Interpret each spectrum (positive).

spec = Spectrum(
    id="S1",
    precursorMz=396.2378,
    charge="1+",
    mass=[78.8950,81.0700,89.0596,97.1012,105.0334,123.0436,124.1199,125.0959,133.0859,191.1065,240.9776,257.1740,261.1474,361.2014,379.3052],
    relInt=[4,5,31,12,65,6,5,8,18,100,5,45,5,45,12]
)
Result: Likely formula C21H30O6 ([M+NH4]+, ion C21H34NO6+). Likely class: Benzene and substituted derivatives. Retention 5.8 min.
Candidates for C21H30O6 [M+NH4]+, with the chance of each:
CC(C)(COC(=O)CCCCCCCC(=O)O)COC(=O)c1ccccc1 (in silico) (0.18)
none of these (0.82)
Peak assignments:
361.2014: C21H29O5+ (loss of H2O + NH3)
257.1740: C14H25O4+
191.1065: C12H15O2+
125.0959: C8H13O+
123.0436: C7H7O2+
105.0334: C7H5O+
97.1012: C7H13+
81.0700: C6H9+

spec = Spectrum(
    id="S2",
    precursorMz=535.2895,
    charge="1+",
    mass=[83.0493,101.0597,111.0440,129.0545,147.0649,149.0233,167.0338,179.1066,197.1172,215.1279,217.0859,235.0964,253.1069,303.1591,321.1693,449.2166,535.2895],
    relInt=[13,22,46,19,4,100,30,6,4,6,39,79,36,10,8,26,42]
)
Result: Ion formula C29H43O9+; adduct and structure open. This ion alone may not settle the call. Retention 5.7 min.
Peak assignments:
535.2895: precursor
449.2166: C24H33O8+ (loss of C5H10O)
321.1693: C18H25O5+
303.1591: C18H23O4+
253.1069: C13H17O5+
235.0964: C13H15O4+
217.0859: C13H13O3+
215.1279: C11H19O4+
197.1172: C11H17O3+
179.1066: C11H15O2+
167.0338: C8H7O4+
149.0233: C8H5O3+
147.0649: C6H11O4+
129.0545: C6H9O3+
111.0440: C6H7O2+
101.0597: C5H9O2+
83.0493: C5H7O+

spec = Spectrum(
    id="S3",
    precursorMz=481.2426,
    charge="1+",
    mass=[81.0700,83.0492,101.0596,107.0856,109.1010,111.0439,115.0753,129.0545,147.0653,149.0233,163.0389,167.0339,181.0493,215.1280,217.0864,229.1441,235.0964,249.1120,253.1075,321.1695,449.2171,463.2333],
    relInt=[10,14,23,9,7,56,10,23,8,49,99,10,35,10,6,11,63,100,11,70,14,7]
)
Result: Tentative composition C25H37O9+. This ion alone may not settle the call. Retention 5.8 min.
Peak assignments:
463.2333: C25H35O8+ (loss of H2O)
449.2171: C24H33O8+ (loss of CH4O)
321.1695: C18H25O5+
253.1075: C13H17O5+
249.1120: C14H17O4+
235.0964: C13H15O4+
229.1441: C12H21O4+
217.0864: C13H13O3+
215.1280: C11H19O4+
181.0493: C9H9O4+
167.0339: C8H7O4+
163.0389: C9H7O3+
149.0233: C8H5O3+
147.0653: C6H11O4+
129.0545: C6H9O3+
115.0753: C6H11O2+
111.0439: C6H7O2+
109.1010: C8H13+
107.0856: C8H11+
101.0596: C5H9O2+
83.0492: C5H7O+
81.0700: C6H9+

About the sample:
Species named by the depositors: Homo sapiens
Instrument: Q Exactive
Material: surface swab
Extract: ethanol
Setting: house
Project: Homechem LCMS data
Tags: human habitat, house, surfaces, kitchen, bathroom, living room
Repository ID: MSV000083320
